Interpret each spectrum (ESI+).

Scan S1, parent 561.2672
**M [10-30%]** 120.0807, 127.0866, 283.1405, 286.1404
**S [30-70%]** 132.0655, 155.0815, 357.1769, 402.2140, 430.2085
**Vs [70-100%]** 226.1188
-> C26H37N6O8+; most likely C26H36N6O8 as [M+H]+. No structure assigned. Class: Polypeptides. (p = 0.98). tR 191 s.
Peaks:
  120.0807 C8H10N+
  127.0866 C6H11N2O+
  132.0655 C5H10NO3+
  155.0815 C7H11N2O2+
  226.1188 C10H16N3O3+
  283.1405 C12H19N4O4+
  286.1404 C12H20N3O5+
  357.1769 C15H25N4O6+
  430.2085 C21H28N5O5+ (loss of C5H9NO3)

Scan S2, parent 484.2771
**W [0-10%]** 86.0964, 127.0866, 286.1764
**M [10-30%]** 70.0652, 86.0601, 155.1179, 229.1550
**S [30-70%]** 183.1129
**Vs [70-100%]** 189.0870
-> C22H38N5O7+; most likely C22H37N5O7 as [M+H]+. No structure assigned. (p = 0.96). tR 196 s.
Peaks:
  70.0652 C4H8N+
  86.0601 C4H8NO+
  86.0964 C5H12N+
  127.0866 C6H11N2O+
  155.1179 C8H15N2O+
  183.1129 C9H15N2O2+
  189.0870 C7H13N2O4+
  229.1550 C11H21N2O3+
  286.1764 C13H24N3O4+ (loss of C9H14N2O3)

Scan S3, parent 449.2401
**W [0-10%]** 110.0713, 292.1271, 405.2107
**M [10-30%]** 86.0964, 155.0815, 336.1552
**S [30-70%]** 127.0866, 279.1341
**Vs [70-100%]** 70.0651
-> C22H33N4O6+; most likely C22H32N4O6 as [M+H]+. No structure assigned. (p = 0.94). tR 189 s.
Peaks:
  70.0651 C4H8N+
  86.0964 C5H12N+
  110.0713 C5H8N3+
  127.0866 C6H11N2O+
  155.0815 C7H11N2O2+
  279.1341 C14H19N2O4+ (loss of C8H14N2O2)
  336.1552 C16H22N3O5+ (loss of C6H11NO)
Chance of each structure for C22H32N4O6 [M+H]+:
  CCC(C)C(NC(=O)CN)C(=O)N1CCCC1C(=O)NC(Cc1ccc(O)cc1)C(=O)O (in silico) (9%)
  CC(C)CC(NC(=O)CN)C(=O)N1CCCC1C(=O)NC(Cc1ccc(O)cc1)C(=O)O (in silico) (3%)
  something else (88%)

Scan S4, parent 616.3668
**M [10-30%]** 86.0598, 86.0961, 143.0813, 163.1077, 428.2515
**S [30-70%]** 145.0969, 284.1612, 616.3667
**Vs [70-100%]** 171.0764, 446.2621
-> C27H50N7O9+; most likely C27H49N7O9 as [M+H]+. No structure assigned. Class: Carboxylic acids and derivatives. (p = 0.94). tR 197 s.
Peaks:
  86.0598 C4H8NO+
  86.0961 C5H12N+
  143.0813 C6H11N2O2+
  145.0969 C6H13N2O2+
  163.1077 C6H15N2O3+
  171.0764 C7H11N2O3+
  428.2515 C19H34N5O6+ (loss of C8H16N2O3)
  446.2621 C19H36N5O7+ (loss of C8H14N2O2)
  616.3667 precursor

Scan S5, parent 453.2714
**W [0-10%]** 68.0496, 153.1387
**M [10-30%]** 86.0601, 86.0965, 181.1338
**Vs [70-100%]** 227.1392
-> Ion formula C22H37N4O6+; adduct and structure open. (p = 1.00). tR 190 s.
Peaks:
  68.0496 C4H6N+
  86.0601 C4H8NO+
  86.0965 C5H12N+
  153.1387 C9H17N2+
  181.1338 C10H17N2O+
  227.1392 C11H19N2O3+

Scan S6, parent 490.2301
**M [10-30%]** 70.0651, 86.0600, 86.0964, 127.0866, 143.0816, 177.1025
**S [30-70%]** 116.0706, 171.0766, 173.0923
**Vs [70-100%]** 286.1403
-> C23H32N5O7+; most likely C23H31N5O7 as [M+H]+. No structure assigned. (p = 0.97). tR 189 s.
Peaks:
  70.0651 C4H8N+
  86.0600 C4H8NO+
  86.0964 C5H12N+
  116.0706 C5H10NO2+
  127.0866 C6H11N2O+
  143.0816 C6H11N2O2+
  171.0766 C7H11N2O3+
  173.0923 C7H13N2O3+
  177.1025 C10H13N2O+
  286.1403 C12H20N3O5+
Chance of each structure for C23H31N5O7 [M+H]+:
  Gly-Phe-Hyp-Gly-Pro, NCC(=O)NC(Cc1ccccc1)C(=O)N1CC(O)CC1C(=O)NCC(=O)N1CCCC1C(=O)O (49%)
  NCC(=O)N1CCCC1C(=O)N1CC(O)CC1C(=O)NCC(=O)NC(Cc1ccccc1)C(=O)O (in silico) (6%)
  something else (45%)

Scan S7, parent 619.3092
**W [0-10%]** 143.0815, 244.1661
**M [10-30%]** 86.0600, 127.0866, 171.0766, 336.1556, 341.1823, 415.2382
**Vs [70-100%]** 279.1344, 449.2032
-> C29H43N6O9+; most likely C29H42N6O9 as [M+H]+. No structure assigned. Class: Carboxylic acids and derivatives. (p = 0.97). tR 205 s.
Peaks:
  86.0600 C4H8NO+
  127.0866 C6H11N2O+
  143.0815 C6H11N2O2+
  171.0766 C7H11N2O3+
  244.1661 C11H22N3O3+
  336.1556 C16H22N3O5+
  341.1823 C15H25N4O5+
  415.2382 C27H31N2O2+
  449.2032 C21H29N4O7+ (loss of C8H14N2O2)

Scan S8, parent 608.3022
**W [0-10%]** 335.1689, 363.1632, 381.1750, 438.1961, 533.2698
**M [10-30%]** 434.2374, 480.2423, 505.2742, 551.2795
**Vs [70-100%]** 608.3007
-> C25H43N7NaO9+; most likely C25H43N7O9 as [M+Na]+. No structure assigned. Another ion of the same compound would help confirm this. (p = 0.90). tR 185 s.
Peaks:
  381.1750 C15H26N4NaO6+
  505.2742 C22H38N6NaO6+ (loss of C3H5NO3)
  533.2698 C23H38N6NaO7+ (loss of C2H5NO2)
  551.2795 C23H40N6NaO8+ (loss of C2H3NO)
  608.3007 precursor

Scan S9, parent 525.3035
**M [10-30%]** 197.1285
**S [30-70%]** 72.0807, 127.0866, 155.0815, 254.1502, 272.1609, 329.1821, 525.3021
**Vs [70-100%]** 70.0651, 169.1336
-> C24H41N6O7+; most likely C24H40N6O7 as [M+H]+. No structure assigned. (p = 0.93). tR 204 s.
Peaks:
  70.0651 C4H8N+
  72.0807 C4H10N+
  127.0866 C6H11N2O+
  155.0815 C7H11N2O2+
  169.1336 C9H17N2O+
  197.1285 C10H17N2O2+
  254.1502 C12H20N3O3+
  272.1609 C12H22N3O4+
  329.1821 C14H25N4O5+ (loss of C10H16N2O2)
  525.3021 precursor
Chance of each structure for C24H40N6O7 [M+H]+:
  CC(C)C(NC(=O)C1CCCN1C(=O)CNC(=O)C(NC(=O)C1CCCN1C(=O)CN)C(C)C)C(=O)O (in silico) (18%)
  something else (82%)

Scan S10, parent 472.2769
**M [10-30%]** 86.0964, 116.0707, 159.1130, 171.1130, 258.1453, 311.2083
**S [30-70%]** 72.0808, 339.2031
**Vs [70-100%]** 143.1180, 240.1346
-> C21H38N5O7+; most likely C21H37N5O7 as [M+H]+. No structure assigned. (p = 0.97). tR 196 s.
Peaks:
  72.0808 C4H10N+
  86.0964 C5H12N+
  116.0707 C5H10NO2+
  143.1180 C7H15N2O+
  159.1130 C7H15N2O2+
  171.1130 C8H15N2O2+
  240.1346 C11H18N3O3+
  258.1453 C11H20N3O4+
  311.2083 C15H27N4O3+ (loss of C6H11NO4)
  339.2031 C16H27N4O4+ (loss of C5H11NO3)

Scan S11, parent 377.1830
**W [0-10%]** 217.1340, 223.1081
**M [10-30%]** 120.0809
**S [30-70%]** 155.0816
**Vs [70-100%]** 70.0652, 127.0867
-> C18H25N4O5+; most likely C18H24N4O5 as [M+H]+. No structure assigned. Class: Polypeptides. (p = 0.99). tR 190 s.
Peaks:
  70.0652 C4H8N+
  120.0809 C8H10N+
  127.0867 C6H11N2O+
  155.0816 C7H11N2O2+
  217.1340 C13H17N2O+ (loss of C5H8N2O4)
  223.1081 C11H15N2O3+ (loss of C7H10N2O2)
Chance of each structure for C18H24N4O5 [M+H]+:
  NCC(=O)N1CCCC1C(=O)NC(Cc1ccccc1)C(=O)NCC(=O)O (in silico) (20%)
  something else (80%)

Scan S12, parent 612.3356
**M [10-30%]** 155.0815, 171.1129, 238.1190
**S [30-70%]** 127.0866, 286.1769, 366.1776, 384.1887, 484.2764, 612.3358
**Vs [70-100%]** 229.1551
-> C27H46N7O9+; most likely C27H45N7O9 as [M+H]+. No structure assigned. Class: Polypeptides. (p = 0.95). tR 199 s.
Peaks:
  127.0866 C6H11N2O+
  155.0815 C7H11N2O2+
  171.1129 C8H15N2O2+
  229.1551 C11H21N2O3+
  238.1190 C11H16N3O3+
  366.1776 C16H24N5O5+
  384.1887 C16H26N5O6+
  484.2764 C22H38N5O7+ (loss of C5H8N2O2)
  612.3358 precursor

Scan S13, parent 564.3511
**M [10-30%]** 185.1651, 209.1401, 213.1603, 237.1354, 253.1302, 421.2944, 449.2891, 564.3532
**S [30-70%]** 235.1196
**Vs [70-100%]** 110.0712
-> C27H46N7O6+; most likely C27H45N7O6 as [M+H]+. No structure assigned. Class: Polypeptides. (p = 1.00). tR 189 s.
Peaks:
  110.0712 C5H8N3+
  185.1651 C10H21N2O+
  209.1401 C10H17N4O+
  213.1603 C11H21N2O2+
  235.1196 C11H15N4O2+
  237.1354 C11H17N4O2+
  253.1302 C11H17N4O3+
  564.3532 precursor

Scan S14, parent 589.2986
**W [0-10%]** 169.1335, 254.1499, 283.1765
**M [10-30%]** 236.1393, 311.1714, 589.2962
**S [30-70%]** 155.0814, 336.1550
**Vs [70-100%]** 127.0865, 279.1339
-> C28H41N6O8+; most likely C28H40N6O8 as [M+H]+. No structure assigned. (p = 0.99). tR 192 s.
Peaks:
  127.0865 C6H11N2O+
  155.0814 C7H11N2O2+
  169.1335 C9H17N2O+
  236.1393 C12H18N3O2+
  254.1499 C12H20N3O3+
  279.1339 C14H19N2O4+
  283.1765 C13H23N4O3+
  336.1550 C16H22N3O5+
  589.2962 precursor

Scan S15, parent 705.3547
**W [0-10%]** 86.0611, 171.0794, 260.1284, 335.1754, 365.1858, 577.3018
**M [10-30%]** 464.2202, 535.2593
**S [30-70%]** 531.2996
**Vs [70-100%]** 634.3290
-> No annotation. tR 194 s.

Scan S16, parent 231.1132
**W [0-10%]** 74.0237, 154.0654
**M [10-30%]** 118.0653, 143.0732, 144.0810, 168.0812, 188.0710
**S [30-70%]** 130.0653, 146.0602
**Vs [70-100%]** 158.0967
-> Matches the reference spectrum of Tetrahydroharman-3-carboxylic acid. Formula C13H14N2O2, ion [M+H]+, structure CC1NC(C(=O)O)Cc2c1[nH]c1ccccc21. tR 199 s.
Peaks:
  74.0237 C2H4NO2+ (loss of C11H11N)
  118.0653 C8H8N+ (loss of C5H7NO2)
  130.0653 C9H8N+ indolylmethyl (quinolinium)
  143.0732 C10H9N+•
  144.0810 C10H10N+ (loss of C3H5NO2)
  146.0602 C9H8NO+ (loss of C4H7NO)
  154.0654 C11H8N+ (loss of C2H7NO2)
  158.0967 C11H12N+ (loss of C2H3NO2)
  168.0812 C12H10N+ (loss of CH5NO2)
  188.0710 C11H10NO2+ (loss of C2H5N)

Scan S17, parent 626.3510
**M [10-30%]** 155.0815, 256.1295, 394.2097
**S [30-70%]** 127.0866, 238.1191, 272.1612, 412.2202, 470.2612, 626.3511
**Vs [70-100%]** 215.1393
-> C28H48N7O9+; most likely C28H47N7O9 as [M+H]+. No structure assigned. (p = 0.93). tR 187 s.
Peaks:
  127.0866 C6H11N2O+
  155.0815 C7H11N2O2+
  215.1393 C10H19N2O3+
  238.1191 C11H16N3O3+
  256.1295 C11H18N3O4+
  394.2097 C18H28N5O5+
  412.2202 C18H30N5O6+
  470.2612 C21H36N5O7+ (loss of C7H12N2O2)
  626.3511 precursor

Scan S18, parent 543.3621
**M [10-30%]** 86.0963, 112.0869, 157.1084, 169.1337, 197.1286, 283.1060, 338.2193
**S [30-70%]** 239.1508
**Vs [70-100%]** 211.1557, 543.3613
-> C24H47N8O6+; most likely C24H46N8O6 as [M+H]+. No structure assigned. Class: Polypeptides. (p = 1.00). tR 202 s.
Peaks:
  86.0963 C5H12N+
  112.0869 C5H10N3+
  157.1084 C6H13N4O+
  169.1337 C9H17N2O+
  197.1286 C10H17N2O2+
  211.1557 C10H19N4O+
  239.1508 C11H19N4O2+
  283.1060 C12H11N8O+
  338.2193 C16H28N5O3+
  543.3613 precursor

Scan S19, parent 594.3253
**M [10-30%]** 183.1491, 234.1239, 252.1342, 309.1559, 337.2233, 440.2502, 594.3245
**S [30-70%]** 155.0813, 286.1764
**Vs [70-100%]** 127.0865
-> C27H44N7O8+; most likely C27H43N7O8 as [M+H]+. No structure assigned. (p = 0.98). tR 184 s.
Peaks:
  127.0865 C6H11N2O+
  155.0813 C7H11N2O2+
  183.1491 C10H19N2O+
  234.1239 C12H16N3O2+
  252.1342 C12H18N3O3+
  286.1764 C13H24N3O4+
  309.1559 C14H21N4O4+
  440.2502 C20H34N5O6+ (loss of C7H10N2O2)
  594.3245 precursor
Chance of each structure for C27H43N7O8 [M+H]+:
  CC(C)CC(NC(=O)C1CCCN1C(=O)CNC(=O)C1CCCN1C(=O)C1CCCN1C(=O)CN)C(=O)NCC(=O)O (in silico) (13%)
  something else (87%)

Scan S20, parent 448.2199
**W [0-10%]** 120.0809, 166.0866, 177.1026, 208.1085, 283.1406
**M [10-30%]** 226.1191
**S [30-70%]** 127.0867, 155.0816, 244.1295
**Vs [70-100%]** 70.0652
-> C21H30N5O6+; most likely C21H29N5O6 as [M+H]+. No structure assigned. Class: Polypeptides. (p = 1.00). tR 197 s.
Peaks:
  70.0652 C4H8N+
  120.0809 C8H10N+
  127.0867 C6H11N2O+
  155.0816 C7H11N2O2+
  166.0866 C9H12NO2+
  177.1026 C10H13N2O+
  208.1085 C10H14N3O2+
  226.1191 C10H16N3O3+
  244.1295 C10H18N3O4+
  283.1406 C12H19N4O4+ (loss of C9H11NO2)
Chance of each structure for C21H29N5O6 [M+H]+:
  CC(NC(=O)C1CCCN1C(=O)CN)C(=O)NCC(=O)NC(Cc1ccccc1)C(=O)O (in silico) (22%)
  something else (78%)

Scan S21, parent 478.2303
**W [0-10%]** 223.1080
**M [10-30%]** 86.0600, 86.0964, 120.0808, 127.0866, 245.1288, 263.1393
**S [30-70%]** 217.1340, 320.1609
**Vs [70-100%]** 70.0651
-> C22H32N5O7+; most likely C22H31N5O7 as [M+H]+. No structure assigned. (p = 0.99). tR 208 s.
Peaks:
  70.0651 C4H8N+
  86.0600 C4H8NO+
  86.0964 C5H12N+
  120.0808 C8H10N+
  127.0866 C6H11N2O+
  217.1340 C13H17N2O+
  223.1080 C11H15N2O3+
  245.1288 C14H17N2O2+
  263.1393 C14H19N2O3+
  320.1609 C16H22N3O4+ (loss of C6H10N2O3)
Chance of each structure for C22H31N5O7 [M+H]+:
  CC(O)C(N)C(=O)NCC(=O)N1CCCC1C(=O)NC(Cc1ccccc1)C(=O)NCC(=O)O (in silico) (15%)
  something else (85%)

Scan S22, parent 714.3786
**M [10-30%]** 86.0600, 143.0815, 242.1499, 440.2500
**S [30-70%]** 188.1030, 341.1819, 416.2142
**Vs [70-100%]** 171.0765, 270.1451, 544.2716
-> C30H52N9O11+; most likely C30H51N9O11 as [M+H]+. No structure assigned. (p = 0.93). tR 191 s.
Peaks:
  86.0600 C4H8NO+
  143.0815 C6H11N2O2+
  171.0765 C7H11N2O3+
  188.1030 C7H14N3O3+
  242.1499 C11H20N3O3+
  270.1451 C12H20N3O4+
  544.2716 C22H38N7O9+ (loss of C8H14N2O2)

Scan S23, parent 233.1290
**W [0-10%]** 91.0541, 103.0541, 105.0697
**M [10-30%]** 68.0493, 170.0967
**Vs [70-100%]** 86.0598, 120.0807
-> Ion formula C13H17N2O2+; adduct and structure open. Class: Carboxylic acids and derivatives. (p = 0.98). tR 202 s.
Peaks:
  68.0493 C4H6N+ (loss of C9H11NO2)
  86.0598 C4H8NO+ (loss of C9H9NO)
  91.0541 C7H7+ (loss of C6H10N2O2)
  103.0541 C8H7+ (loss of C5H10N2O2)
  105.0697 C8H9+ (loss of C5H8N2O2)
  120.0807 C8H10N+ (loss of C5H7NO2)
  170.0967 C12H12N+ (loss of CH5NO2)

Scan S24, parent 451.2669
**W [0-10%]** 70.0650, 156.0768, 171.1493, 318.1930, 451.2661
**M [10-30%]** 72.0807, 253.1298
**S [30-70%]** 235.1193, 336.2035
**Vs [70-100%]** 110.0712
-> C21H35N6O5+; most likely C21H34N6O5 as [M+H]+. No structure assigned. Class: Polypeptides. (p = 1.00). tR 194 s.
Peaks:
  70.0650 C4H8N+
  72.0807 C4H10N+
  110.0712 C5H8N3+
  156.0768 C6H10N3O2+
  171.1493 C9H19N2O+
  235.1193 C11H15N4O2+
  253.1298 C11H17N4O3+ (loss of C10H18N2O2)
  318.1930 C16H24N5O2+ (loss of C5H11NO3)
  336.2035 C16H26N5O3+ (loss of C5H9NO2)
  451.2661 precursor
Chance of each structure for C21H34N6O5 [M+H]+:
  CC(C)C(N)C(=O)NC(C(=O)NC(Cc1cnc[nH]1)C(=O)N1CCCC1C(=O)O)C(C)C (in silico) (20%)
  something else (80%)

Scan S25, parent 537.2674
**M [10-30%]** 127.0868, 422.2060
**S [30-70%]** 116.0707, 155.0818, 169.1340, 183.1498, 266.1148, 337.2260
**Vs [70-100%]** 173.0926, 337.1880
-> C24H37N6O8+; most likely C24H36N6O8 as [M+H]+. No structure assigned. Class: Polypeptides. (p = 0.92). tR 190 s.
Peaks:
  116.0707 C5H10NO2+
  127.0868 C6H11N2O+
  155.0818 C7H11N2O2+
  169.1340 C9H17N2O+
  173.0926 C7H13N2O3+
  183.1498 C10H19N2O+
  266.1148 C14H18O5+•
  337.1880 C16H25N4O4+
Chance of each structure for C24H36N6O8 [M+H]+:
  CC(C)C(NC(=O)C1CCCN1C(=O)CNC(=O)C1CCC(=O)N1)C(=O)NCC(=O)N1CCCC1C(=O)O (in silico) (15%)
  something else (85%)

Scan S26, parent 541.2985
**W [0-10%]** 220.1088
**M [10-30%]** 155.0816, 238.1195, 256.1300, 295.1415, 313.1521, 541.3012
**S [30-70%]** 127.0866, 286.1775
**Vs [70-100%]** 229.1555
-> C24H41N6O8+; most likely C24H40N6O8 as [M+H]+. No structure assigned. Class: Polypeptides. (p = 0.99). tR 189 s.
Peaks:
  127.0866 C6H11N2O+
  155.0816 C7H11N2O2+
  220.1088 C11H14N3O2+
  229.1555 C11H21N2O3+
  238.1195 C11H16N3O3+
  256.1300 C11H18N3O4+
  295.1415 C15H21NO5+•
  541.3012 precursor

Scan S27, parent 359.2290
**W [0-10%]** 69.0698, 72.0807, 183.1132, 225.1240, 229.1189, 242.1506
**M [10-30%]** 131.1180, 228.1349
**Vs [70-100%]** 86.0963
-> C16H31N4O5+; most likely C16H30N4O5 as [M+H]+. No structure assigned. Class: Carboxylic acids and derivatives. (p = 0.99). tR 184 s.
Peaks:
  69.0698 C5H9+
  72.0807 C4H10N+
  86.0963 C5H12N+
  131.1180 C6H15N2O+
  183.1132 C9H15N2O2+ (loss of C7H16N2O3)
  225.1240 C11H17N2O3+ (loss of C5H14N2O2)
  228.1349 C10H18N3O3+ (loss of C6H13NO2)
  229.1189 C10H17N2O4+ (loss of C6H14N2O)
  242.1506 C11H20N3O3+ (loss of C5H11NO2)
Chance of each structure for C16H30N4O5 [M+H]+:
  Ile-Gln-Val, CCC(C)C(N)C(=O)NC(CCC(N)=O)C(=O)NC(C(=O)O)C(C)C (19%)
  Leu-Gln-Val, CC(C)CC(N)C(=O)NC(CCC(N)=O)C(=O)NC(C(=O)O)C(C)C (11%)
  something else (70%)

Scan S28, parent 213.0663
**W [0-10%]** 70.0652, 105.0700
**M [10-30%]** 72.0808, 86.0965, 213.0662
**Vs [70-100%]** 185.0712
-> C12H9N2O2+; most likely C12H8N2O2 as [M+H]+. No structure assigned. (p = 0.99). tR 196 s.
Peaks:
  185.0712 C11H9N2O+ (loss of CO)
  213.0662 precursor
Chance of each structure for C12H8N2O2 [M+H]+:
  9H-pyrido[3,4-b]indole-3-carboxylic acid, O=C(O)c1cc2c(cn1)[nH]c1ccccc12 (30%)
  9H-Pyrido[3,4-b]indole-1-carboxylic acid, O=C(O)c1nccc2c1[nH]c1ccccc12 (5%)
  something else (65%)

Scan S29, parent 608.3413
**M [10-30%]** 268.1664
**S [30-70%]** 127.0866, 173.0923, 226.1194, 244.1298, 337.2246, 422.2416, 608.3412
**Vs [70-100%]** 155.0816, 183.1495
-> C28H46N7O8+; most likely C28H45N7O8 as [M+H]+. No structure assigned. Class: Polypeptides. (p = 0.95). tR 193 s.
Peaks:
  127.0866 C6H11N2O+
  155.0816 C7H11N2O2+
  173.0923 C7H13N2O3+
  183.1495 C10H19N2O+
  226.1194 C10H16N3O3+
  268.1664 C13H22N3O3+
  337.2246 C17H29N4O3+
  608.3412 precursor

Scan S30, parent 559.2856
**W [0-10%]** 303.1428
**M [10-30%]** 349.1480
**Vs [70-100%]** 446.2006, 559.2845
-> C25H40N6NaO7+; most likely C25H40N6O7 as [M+Na]+. No structure assigned. Class: Polypeptides. (p = 0.93). tR 201 s.
Peaks:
  446.2006 C19H29N5NaO6+ (loss of C6H11NO)
  559.2845 precursor
Chance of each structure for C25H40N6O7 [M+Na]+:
  CCC(C)C(NC(=O)C1CCCN1C(=O)CNC(=O)C1CCCN1C(=O)C1CCCN1C(=O)CN)C(=O)O (in silico) (8%)
  CC(C)CC(NC(=O)C1CCCN1C(=O)CNC(=O)C1CCCN1C(=O)C1CCCN1C(=O)CN)C(=O)O (in silico) (4%)
  something else (88%)

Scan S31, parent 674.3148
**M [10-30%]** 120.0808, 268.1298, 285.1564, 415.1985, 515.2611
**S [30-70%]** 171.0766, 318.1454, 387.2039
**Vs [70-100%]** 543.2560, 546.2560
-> C31H44N7O10+; most likely C31H43N7O10 as [M+H]+. No structure assigned. Class: Polypeptides. (p = 0.96). tR 190 s.
Peaks:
  120.0808 C8H10N+
  171.0766 C7H11N2O3+
  285.1564 C12H21N4O4+
  387.2039 C20H27N4O4+
  415.1985 C21H27N4O5+
  543.2560 C26H35N6O7+ (loss of C5H9NO3)
  546.2560 C26H36N5O8+ (loss of C5H8N2O2)

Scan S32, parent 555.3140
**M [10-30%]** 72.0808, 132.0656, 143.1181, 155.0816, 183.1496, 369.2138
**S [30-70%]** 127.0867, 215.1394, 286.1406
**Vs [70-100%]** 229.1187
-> C25H43N6O8+; most likely C25H42N6O8 as [M+H]+. No structure assigned. (p = 0.95). tR 190 s.
Peaks:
  72.0808 C4H10N+
  127.0867 C6H11N2O+
  132.0656 C5H10NO3+
  143.1181 C7H15N2O+
  155.0816 C7H11N2O2+
  183.1496 C10H19N2O+
  215.1394 C10H19N2O3+
  229.1187 C10H17N2O4+
  286.1406 C12H20N3O5+
  369.2138 C17H29N4O5+ (loss of C8H14N2O3)

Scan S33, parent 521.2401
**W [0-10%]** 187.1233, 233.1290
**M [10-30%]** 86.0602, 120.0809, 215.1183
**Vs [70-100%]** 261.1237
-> Ion formula C28H33N4O6+; adduct and structure open. Class: Carboxylic acids and derivatives. (p = 1.00). tR 202 s.
Peaks:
  86.0602 C4H8NO+
  120.0809 C8H10N+
  187.1233 C12H15N2+
  215.1183 C13H15N2O+
  233.1290 C13H17N2O2+
  261.1237 C14H17N2O3+

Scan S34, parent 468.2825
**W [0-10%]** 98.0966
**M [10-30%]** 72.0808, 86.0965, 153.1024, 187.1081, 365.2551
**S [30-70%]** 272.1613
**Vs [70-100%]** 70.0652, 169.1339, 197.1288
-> C22H38N5O6+; most likely C22H37N5O6 as [M+H]+. No structure assigned. Class: Polypeptides. (p = 0.98). tR 206 s.
Peaks:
  70.0652 C4H8N+
  72.0808 C4H10N+
  86.0965 C5H12N+
  98.0966 C6H12N+
  153.1024 C8H13N2O+
  169.1339 C9H17N2O+
  187.1081 C8H15N2O3+
  197.1288 C10H17N2O2+
  272.1613 C12H22N3O4+ (loss of C10H16N2O2)
  365.2551 C19H33N4O3+ (loss of C3H5NO3)

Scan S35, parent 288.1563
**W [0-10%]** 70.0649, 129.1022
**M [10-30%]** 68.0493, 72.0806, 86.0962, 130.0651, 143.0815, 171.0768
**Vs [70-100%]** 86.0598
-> C12H22N3O5+; most likely C12H21N3O5 as [M+H]+. No structure assigned. Class: Carboxylic acids and derivatives. (p = 0.99). tR 202 s.
Peaks:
  68.0493 C4H6N+
  70.0649 C4H8N+
  72.0806 C4H10N+
  86.0598 C4H8NO+
  86.0962 C5H12N+
  129.1022 C6H13N2O+ (loss of C6H9NO4)
  130.0651 C9H8N+ (loss of C3H14N2O5)
  143.0815 C6H11N2O2+ (loss of C6H11NO3)
  171.0768 C7H11N2O3+ (loss of C5H11NO2)
Chance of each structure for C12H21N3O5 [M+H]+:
  CC(C)C(NC(=O)CNC(=O)C1CC(O)CN1)C(=O)O (in silico) (20%)
  something else (80%)

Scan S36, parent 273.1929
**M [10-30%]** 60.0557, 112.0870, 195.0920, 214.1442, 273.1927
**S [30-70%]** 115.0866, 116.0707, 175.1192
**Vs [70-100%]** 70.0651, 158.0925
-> C12H24N4O3, seen as [M+H]+. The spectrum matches Arg-C6:0, CCCCCC(=O)NC(CCCNC(=N)N)C(=O)O (MSI level 2). tR 198 s.
Peaks:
  70.0651 C4H8N+
  112.0870 C5H10N3+ (loss of C7H15NO3)
  115.0866 C5H11N2O+ (loss of C7H14N2O2)
  116.0707 C5H10NO2+ (loss of C7H15N3O)
  158.0925 C6H12N3O2+ from *C(CCCNC(=N)N)C(=O)O
  175.1192 C6H15N4O2+ from *NC(CCCNC(=N)N)C(=O)O
  214.1442 C11H20NO3+ from *CCCC(NC(=O)CCCCC)C(=O)O
  273.1927 precursor

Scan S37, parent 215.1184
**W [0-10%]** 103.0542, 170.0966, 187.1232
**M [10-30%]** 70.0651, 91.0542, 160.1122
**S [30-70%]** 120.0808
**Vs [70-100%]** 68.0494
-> Tentative composition C13H15N2O+. (p = 0.86). tR 203 s.
Peaks:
  68.0494 C4H6N+ (loss of C9H9NO)
  70.0651 C4H8N+ (loss of C9H7NO)
  91.0542 C7H7+ (loss of C6H8N2O)
  103.0542 C8H7+ (loss of C5H8N2O)
  120.0808 C8H10N+ (loss of C5H5NO)
  160.1122 C11H14N+ (loss of C2HNO)
  170.0966 C12H12N+ (loss of CH3NO)
  187.1232 C12H15N2+ (loss of CO)

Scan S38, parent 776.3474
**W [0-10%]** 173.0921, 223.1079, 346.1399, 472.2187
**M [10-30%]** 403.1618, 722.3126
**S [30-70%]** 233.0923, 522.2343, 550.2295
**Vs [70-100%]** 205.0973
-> No annotation. tR 206 s.

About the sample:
Sample origin: Burkholderia
Mass spectrometer: Orbitrap ID-X
Preparation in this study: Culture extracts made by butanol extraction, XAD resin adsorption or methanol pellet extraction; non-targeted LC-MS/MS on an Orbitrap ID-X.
Extract: butanol
Medium: 2S4G
Method: Orbitrap ID-X LC-MS/MS
Title: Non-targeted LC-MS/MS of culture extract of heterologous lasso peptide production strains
